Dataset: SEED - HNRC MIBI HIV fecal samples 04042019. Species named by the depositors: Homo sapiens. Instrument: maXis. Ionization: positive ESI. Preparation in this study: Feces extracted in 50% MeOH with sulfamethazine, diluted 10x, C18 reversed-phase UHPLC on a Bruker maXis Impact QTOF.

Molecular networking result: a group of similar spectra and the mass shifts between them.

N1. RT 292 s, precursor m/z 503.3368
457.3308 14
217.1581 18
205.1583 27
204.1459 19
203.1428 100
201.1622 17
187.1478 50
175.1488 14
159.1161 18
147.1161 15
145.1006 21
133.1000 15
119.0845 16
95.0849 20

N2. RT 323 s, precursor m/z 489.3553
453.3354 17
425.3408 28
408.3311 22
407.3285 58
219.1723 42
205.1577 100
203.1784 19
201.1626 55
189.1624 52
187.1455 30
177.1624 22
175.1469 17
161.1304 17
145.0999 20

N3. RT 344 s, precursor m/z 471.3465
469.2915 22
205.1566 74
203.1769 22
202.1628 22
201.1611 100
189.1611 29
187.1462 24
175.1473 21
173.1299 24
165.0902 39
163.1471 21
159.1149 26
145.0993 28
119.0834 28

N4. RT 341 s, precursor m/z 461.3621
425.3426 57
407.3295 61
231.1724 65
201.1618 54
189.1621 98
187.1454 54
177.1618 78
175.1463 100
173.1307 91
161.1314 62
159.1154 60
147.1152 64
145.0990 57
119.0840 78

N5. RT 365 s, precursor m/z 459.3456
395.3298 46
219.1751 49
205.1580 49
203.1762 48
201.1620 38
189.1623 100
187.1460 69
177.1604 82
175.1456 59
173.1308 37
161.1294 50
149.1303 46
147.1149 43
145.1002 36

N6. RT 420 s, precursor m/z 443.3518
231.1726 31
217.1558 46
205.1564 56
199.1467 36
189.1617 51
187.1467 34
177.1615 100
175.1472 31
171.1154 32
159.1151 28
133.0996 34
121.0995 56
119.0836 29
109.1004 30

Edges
N2 - N3: 18.0088 (+H2O)
N1 - N2: 13.9815 (+O -H2)
N1 - N6: 59.9849 (+CO3)
N4 - N6: 18.0102 (+H2O)
N5 - N6: 15.9938 (+O)

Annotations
N2: [M+H]+ of C30H48O5. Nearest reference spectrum euscaphic acid, CC1CCC2(C(=O)O)CCC3(C)C(=CCC4C5(C)CC(O)C(O)C(C)(C)C5CCC43C)C2C1(C)O; the fit is partial, so an isomer is as likely. The isomer arjunic acid (CC1(C)CCC2(C(=O)O)CCC3(C)C(=CCC4C5(C)CC(O)C(O)C(C)(C)C5CCC43C)C2C1O) fits about as well. (Lipids and lipid-like molecules > Prenol lipids)
N3: Peaks explained: 205.1566 C14H21O+, 201.1611 C15H21+, 189.1611 C14H21+, 165.0902 C10H13O2+, 145.0993 C11H13+, 119.0834 C9H11+. Ion formula C30H47O4+; adduct and structure open. Likely class: Prenol lipids. (p = 1.00)
N1: Ion C30H47O6+, likely [M+H]+ of C30H46O6; structure open.
N6: Assigned ions: 205.1564 C14H21O+, 177.1615 C13H21+, 121.0995 C9H13+. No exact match. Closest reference: Arjungenin, CC1(C)CCC2(C(=O)O)CCC3(C)C(=CCC4C5(C)CC(O)C(O)C(C)(CO)C5CCC43C)C2C1O ([M+H-H2O]+ 487.3418), shifted by -43.9898 (-CO2). (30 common, 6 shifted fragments) That gives C29H47O3+. The link is tentative.
N4: Peaks explained: 189.1621 C14H21+, 175.1463 C13H19+, 173.1307 C13H17+. Ion C29H49O4+, likely [M+H]+ of C29H48O4; structure open. (p = 0.75)
N5: Peaks explained: 205.1580 C14H21O+, 189.1623 C14H21+, 187.1460 C14H19+, 177.1604 C13H21+, 175.1456 C13H19+, 161.1294 C12H17+. Ion C29H47O4+, likely [M+H]+ of C29H46O4; structure open. Likely class: Prenol lipids. (p = 0.91)
